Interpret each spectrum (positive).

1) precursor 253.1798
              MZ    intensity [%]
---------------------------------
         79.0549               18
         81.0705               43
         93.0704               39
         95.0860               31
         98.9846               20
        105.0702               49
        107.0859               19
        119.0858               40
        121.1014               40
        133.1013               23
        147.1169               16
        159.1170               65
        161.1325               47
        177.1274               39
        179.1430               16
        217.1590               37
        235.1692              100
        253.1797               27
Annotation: Composition C15H25O3+; not identified further. (p = 1.00). Energy setting: 27.5.
Peaks: 79.0549 C6H7+ (C9H18O3 lost); 81.0705 C6H9+ (C9H16O3 lost); 93.0704 C7H9+ (C8H16O3 lost); 95.0860 C7H11+ (C8H14O3 lost); 105.0702 C8H9+ (C7H16O3 lost); 107.0859 C8H11+ (C7H14O3 lost); 119.0858 C9H11+ (C6H14O3 lost); 121.1014 C9H13+ (C6H12O3 lost); 133.1013 C10H13+ (C5H12O3 lost); 147.1169 C11H15+ (C4H10O3 lost); 159.1170 C12H15+ (C3H10O3 lost); 161.1325 C12H17+ (C3H8O3 lost); 177.1274 C12H17O+ (C3H8O2 lost); 179.1430 C12H19O+ (C3H6O2 lost); 217.1590 C15H21O+ (2 H2O lost); 235.1692 C15H23O2+ (H2O lost); 253.1797 precursor

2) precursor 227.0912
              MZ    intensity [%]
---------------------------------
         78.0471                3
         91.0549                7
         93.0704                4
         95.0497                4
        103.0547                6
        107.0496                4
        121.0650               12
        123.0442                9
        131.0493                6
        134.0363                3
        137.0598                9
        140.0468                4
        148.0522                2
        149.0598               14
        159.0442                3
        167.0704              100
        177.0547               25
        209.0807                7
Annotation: Likely formula C11H14O5 ([M+H]+, ion C11H15O5+). (p = 0.96). Energy setting: 27.5.
Peaks: 91.0549 C7H7+ (C4H8O5 lost); 103.0547 C8H7+ (C3H8O5 lost); 107.0496 C7H7O+ (C4H8O4 lost); 121.0650 C8H9O+ (C3H6O4 lost); 123.0442 C7H7O2+ (C4H8O3 lost); 131.0493 C9H7O+ (C2H8O4 lost); 137.0598 C8H9O2+ (C3H6O3 lost); 149.0598 C9H9O2+ (C2H6O3 lost); 167.0704 C9H11O3+ (C2H4O2 lost); 177.0547 C10H9O3+ (CH6O2 lost); 209.0807 C11H13O4+ (H2O lost)

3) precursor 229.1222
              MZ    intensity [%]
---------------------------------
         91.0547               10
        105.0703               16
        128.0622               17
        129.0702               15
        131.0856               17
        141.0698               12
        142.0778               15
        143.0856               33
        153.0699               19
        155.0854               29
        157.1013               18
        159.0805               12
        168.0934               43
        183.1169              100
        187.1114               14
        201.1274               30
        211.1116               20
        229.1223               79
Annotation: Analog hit: parthenolide | C=C1C(=O)OC2C1CCC(C)=CCCC1(C)OC21 | [M+H-H2O]+ | delta -2.0157 | -H2. (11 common, 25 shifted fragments) Ion formula C15H17O2+. The link is tentative. Energy setting: 27.5.
Peaks: 91.0547 C7H7+ (C8H10O2 lost); 105.0703 C8H9+ (C7H8O2 lost); 128.0622 C10H8+•; 129.0702 C10H9+ (C5H8O2 lost); 131.0856 C10H11+ (C5H6O2 lost); 141.0698 C11H9+ (C4H8O2 lost); 142.0778 C11H10+•; 143.0856 C11H11+ (C4H6O2 lost); 153.0699 C12H9+ (C3H8O2 lost); 155.0854 C12H11+ (C3H6O2 lost); 157.1013 C12H13+ (C3H4O2 lost); 159.0805 C11H11O+ (C4H6O lost); 168.0934 C13H12+•; 183.1169 C14H15+ (CH2O2 lost); 187.1114 C13H15O+ (C2H2O lost); 201.1274 C14H17O+ (CO lost); 211.1116 C15H15O+ (H2O lost); 229.1223 precursor

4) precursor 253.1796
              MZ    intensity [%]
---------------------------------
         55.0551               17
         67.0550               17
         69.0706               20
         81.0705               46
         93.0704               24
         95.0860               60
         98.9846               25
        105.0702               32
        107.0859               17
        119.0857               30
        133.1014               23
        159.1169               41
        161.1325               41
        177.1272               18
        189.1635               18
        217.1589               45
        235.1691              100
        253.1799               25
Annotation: Composition C15H25O3+; not identified further. (p = 1.00). Energy setting: 27.5.
Peaks: 55.0551 C4H7+ (C11H18O3 lost); 67.0550 C5H7+ (C10H18O3 lost); 69.0706 C5H9+ (C10H16O3 lost); 81.0705 C6H9+ (C9H16O3 lost); 93.0704 C7H9+ (C8H16O3 lost); 95.0860 C7H11+ (C8H14O3 lost); 105.0702 C8H9+ (C7H16O3 lost); 107.0859 C8H11+ (C7H14O3 lost); 119.0857 C9H11+ (C6H14O3 lost); 133.1014 C10H13+ (C5H12O3 lost); 159.1169 C12H15+ (C3H10O3 lost); 161.1325 C12H17+ (C3H8O3 lost); 177.1272 C12H17O+ (C3H8O2 lost); 189.1635 C14H21+ (CH2O2 + H2O lost); 217.1589 C15H21O+ (2 H2O lost); 235.1691 C15H23O2+ (H2O lost); 253.1799 precursor

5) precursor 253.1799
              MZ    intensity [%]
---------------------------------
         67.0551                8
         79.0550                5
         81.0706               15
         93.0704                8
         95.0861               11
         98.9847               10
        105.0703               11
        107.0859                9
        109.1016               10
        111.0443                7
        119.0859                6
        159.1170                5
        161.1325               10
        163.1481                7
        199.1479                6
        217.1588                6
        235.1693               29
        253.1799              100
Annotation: Composition C15H25O3+; not identified further. (p = 1.00). Energy setting: 27.5.
Peaks: 67.0551 C5H7+ (C10H18O3 lost); 79.0550 C6H7+ (C9H18O3 lost); 81.0706 C6H9+ (C9H16O3 lost); 93.0704 C7H9+ (C8H16O3 lost); 95.0861 C7H11+ (C8H14O3 lost); 105.0703 C8H9+ (C7H16O3 lost); 107.0859 C8H11+ (C7H14O3 lost); 109.1016 C8H13+ (C7H12O3 lost); 111.0443 C6H7O2+ (C9H18O lost); 119.0859 C9H11+ (C6H14O3 lost); 159.1170 C12H15+ (C3H10O3 lost); 161.1325 C12H17+ (C3H8O3 lost); 163.1481 C12H19+ (C3H6O3 lost); 199.1479 C15H19+ (3 H2O lost); 217.1588 C15H21O+ (2 H2O lost); 235.1693 C15H23O2+ (H2O lost); 253.1799 precursor

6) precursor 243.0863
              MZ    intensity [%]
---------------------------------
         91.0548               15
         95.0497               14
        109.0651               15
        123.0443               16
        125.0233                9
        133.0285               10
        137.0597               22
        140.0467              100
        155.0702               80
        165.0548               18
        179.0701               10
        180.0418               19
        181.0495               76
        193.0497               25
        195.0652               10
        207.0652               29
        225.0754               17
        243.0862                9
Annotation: Likely formula C11H14O6 ([M+H]+, ion C11H15O6+). (p = 0.98). Energy setting: 27.5.
Ranked candidates for C11H14O6 [M+H]+: 2,3-dihydroxy-1-(4-hydroxy-3,5-dimethoxyphenyl)propan-1-one, COc1cc(C(=O)C(O)CO)cc(OC)c1O (0.48); methyl 2-hydroxy-2-(4-hydroxy-3,5-dimethoxyphenyl)acetate, COC(=O)C(O)c1cc(OC)c(O)c(OC)c1 (0.04); none of these (0.48)
Peaks: 91.0548 C7H7+ (C4H8O6 lost); 95.0497 C6H7O+ (C5H8O5 lost); 109.0651 C7H9O+ (C4H6O5 lost); 123.0443 C7H7O2+ (C4H8O4 lost); 125.0233 C6H5O3+ (C5H10O3 lost); 133.0285 C8H5O2+ (C3H10O4 lost); 137.0597 C8H9O2+ (C3H6O4 lost); 140.0467 C7H8O3+•; 155.0702 C8H11O3+ (C3H4O3 lost); 165.0548 C9H9O3+ (C2H6O3 lost); 179.0701 C10H11O3+ (CH2O2 + H2O lost); 180.0418 C9H8O4+•; 181.0495 C9H9O4+ (C2H6O2 lost); 193.0497 C10H9O4+ (CH6O2 lost); 195.0652 C10H11O4+ (CH4O2 lost); 207.0652 C11H11O4+ (2 H2O lost); 225.0754 C11H13O5+ (H2O lost); 243.0862 precursor

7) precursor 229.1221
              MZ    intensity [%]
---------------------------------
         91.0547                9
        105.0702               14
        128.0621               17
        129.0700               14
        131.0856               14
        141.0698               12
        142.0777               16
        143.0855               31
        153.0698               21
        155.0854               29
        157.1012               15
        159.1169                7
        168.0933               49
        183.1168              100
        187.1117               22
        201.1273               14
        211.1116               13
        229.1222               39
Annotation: Composition C15H17O2+; not identified further. (p = 1.00). Energy setting: 27.5.
Peaks: 91.0547 C7H7+ (C8H10O2 lost); 105.0702 C8H9+ (C7H8O2 lost); 128.0621 C10H8+•; 129.0700 C10H9+ (C5H8O2 lost); 131.0856 C10H11+ (C5H6O2 lost); 141.0698 C11H9+ (C4H8O2 lost); 142.0777 C11H10+•; 143.0855 C11H11+ (C4H6O2 lost); 153.0698 C12H9+ (C3H8O2 lost); 155.0854 C12H11+ (C3H6O2 lost); 157.1012 C12H13+ (C3H4O2 lost); 159.1169 C12H15+ (C3H2O2 lost); 168.0933 C13H12+•; 183.1168 C14H15+ (CH2O2 lost); 187.1117 C13H15O+ (C2H2O lost); 201.1273 C14H17O+ (CO lost); 211.1116 C15H15O+ (H2O lost); 229.1222 precursor

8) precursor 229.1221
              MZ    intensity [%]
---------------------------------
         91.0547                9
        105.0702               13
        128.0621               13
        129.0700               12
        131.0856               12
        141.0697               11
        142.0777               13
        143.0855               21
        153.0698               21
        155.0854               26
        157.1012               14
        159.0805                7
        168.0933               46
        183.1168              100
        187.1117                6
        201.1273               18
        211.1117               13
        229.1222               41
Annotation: Composition C15H17O2+; not identified further. (p = 1.00). Energy setting: 27.5.
Peaks: 91.0547 C7H7+ (C8H10O2 lost); 105.0702 C8H9+ (C7H8O2 lost); 128.0621 C10H8+•; 129.0700 C10H9+ (C5H8O2 lost); 131.0856 C10H11+ (C5H6O2 lost); 141.0697 C11H9+ (C4H8O2 lost); 142.0777 C11H10+•; 143.0855 C11H11+ (C4H6O2 lost); 153.0698 C12H9+ (C3H8O2 lost); 155.0854 C12H11+ (C3H6O2 lost); 157.1012 C12H13+ (C3H4O2 lost); 159.0805 C11H11O+ (C4H6O lost); 168.0933 C13H12+•; 183.1168 C14H15+ (CH2O2 lost); 187.1117 C13H15O+ (C2H2O lost); 201.1273 C14H17O+ (CO lost); 211.1117 C15H15O+ (H2O lost); 229.1222 precursor

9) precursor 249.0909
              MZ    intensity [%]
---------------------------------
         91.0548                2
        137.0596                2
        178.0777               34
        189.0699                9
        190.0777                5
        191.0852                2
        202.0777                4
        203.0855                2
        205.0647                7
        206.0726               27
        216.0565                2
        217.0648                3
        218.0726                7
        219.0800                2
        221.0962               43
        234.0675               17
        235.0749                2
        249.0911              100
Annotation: Composition C17H13O2+; not identified further. (p = 1.00). Energy setting: 27.5.
Peaks: 178.0777 C14H10+•; 189.0699 C15H9+ (C2H4O2 lost); 190.0777 C15H10+•; 191.0852 C15H11+ (C2H2O2 lost); 205.0647 C15H9O+ (C2H4O lost); 206.0726 C15H10O+•; 217.0648 C16H9O+ (CH4O lost); 218.0726 C16H10O+•; 221.0962 C16H13O+ (CO lost); 234.0675 C16H10O2+•; 235.0749 C16H11O2+ (CH2 lost); 249.0911 precursor

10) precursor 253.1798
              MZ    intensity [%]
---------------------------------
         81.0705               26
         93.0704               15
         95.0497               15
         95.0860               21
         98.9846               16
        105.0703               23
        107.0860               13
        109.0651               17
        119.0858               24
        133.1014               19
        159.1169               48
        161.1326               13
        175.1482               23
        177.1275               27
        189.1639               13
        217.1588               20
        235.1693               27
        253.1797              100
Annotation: Likely formula C15H24O3 ([M+H]+, ion C15H25O3+). (p = 0.81). Energy setting: 27.5.
Peaks: 81.0705 C6H9+ (C9H16O3 lost); 93.0704 C7H9+ (C8H16O3 lost); 95.0497 C6H7O+ (C9H18O2 lost); 95.0860 C7H11+ (C8H14O3 lost); 105.0703 C8H9+ (C7H16O3 lost); 107.0860 C8H11+ (C7H14O3 lost); 109.0651 C7H9O+ (C8H16O2 lost); 119.0858 C9H11+ (C6H14O3 lost); 133.1014 C10H13+ (C5H12O3 lost); 159.1169 C12H15+ (C3H10O3 lost); 161.1326 C12H17+ (C3H8O3 lost); 175.1482 C13H19+ (C2H6O3 lost); 177.1275 C12H17O+ (C3H8O2 lost); 189.1639 C14H21+ (CH2O2 + H2O lost); 217.1588 C15H21O+ (2 H2O lost); 235.1693 C15H23O2+ (H2O lost); 253.1797 precursor

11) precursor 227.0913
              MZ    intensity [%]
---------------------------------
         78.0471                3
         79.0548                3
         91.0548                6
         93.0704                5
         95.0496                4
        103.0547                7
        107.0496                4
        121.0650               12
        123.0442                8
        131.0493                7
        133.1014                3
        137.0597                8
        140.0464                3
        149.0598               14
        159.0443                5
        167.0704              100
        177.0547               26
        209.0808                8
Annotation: Likely formula C11H14O5 ([M+H]+, ion C11H15O5+). (p = 0.96). Energy setting: 27.5.
Peaks: 91.0548 C7H7+ (C4H8O5 lost); 93.0704 C7H9+ (C4H6O5 lost); 103.0547 C8H7+ (C3H8O5 lost); 107.0496 C7H7O+ (C4H8O4 lost); 121.0650 C8H9O+ (C3H6O4 lost); 123.0442 C7H7O2+ (C4H8O3 lost); 131.0493 C9H7O+ (C2H8O4 lost); 137.0597 C8H9O2+ (C3H6O3 lost); 149.0598 C9H9O2+ (C2H6O3 lost); 159.0443 C10H7O2+ (CH8O3 lost); 167.0704 C9H11O3+ (C2H4O2 lost); 177.0547 C10H9O3+ (CH6O2 lost); 209.0808 C11H13O4+ (H2O lost)

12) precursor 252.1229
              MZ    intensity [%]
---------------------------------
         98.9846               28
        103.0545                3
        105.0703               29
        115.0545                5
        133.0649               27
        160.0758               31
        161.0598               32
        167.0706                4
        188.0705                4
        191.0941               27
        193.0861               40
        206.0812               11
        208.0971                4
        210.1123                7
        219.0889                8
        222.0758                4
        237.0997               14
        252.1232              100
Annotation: Composition C13H18NO4+; not identified further. (p = 0.91). Energy setting: 27.5.
Peaks: 103.0545 C8H7+ (C5H11NO4 lost); 105.0703 C8H9+ (C5H9NO4 lost); 115.0545 C9H7+ (C4H11NO4 lost); 133.0649 C9H9O+ (C4H9NO3 lost); 160.0758 C10H10NO+ (C3H8O3 lost); 161.0598 C10H9O2+ (C3H9NO2 lost); 167.0706 C9H11O3+ (C4H7NO lost); 188.0705 C11H10NO2+ (C2H8O2 lost); 191.0941 C11H13NO2+•; 193.0861 C11H13O3+ (C2H5NO lost); 206.0812 C11H12NO3+ (C2H6O lost); 208.0971 C11H14NO3+ (C2H4O lost); 210.1123 C11H16NO3+ (C2H2O lost); 219.0889 C12H13NO3+•; 222.0758 C11H12NO4+ (C2H6 lost); 237.0997 C12H15NO4+•; 252.1232 precursor

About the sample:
Species named by the depositors: Liriodendron chinense
Acquired on: Q Exactive
Data set: Reference metabolome of Liriodendron chinense, several tissues, redundant spectra removed
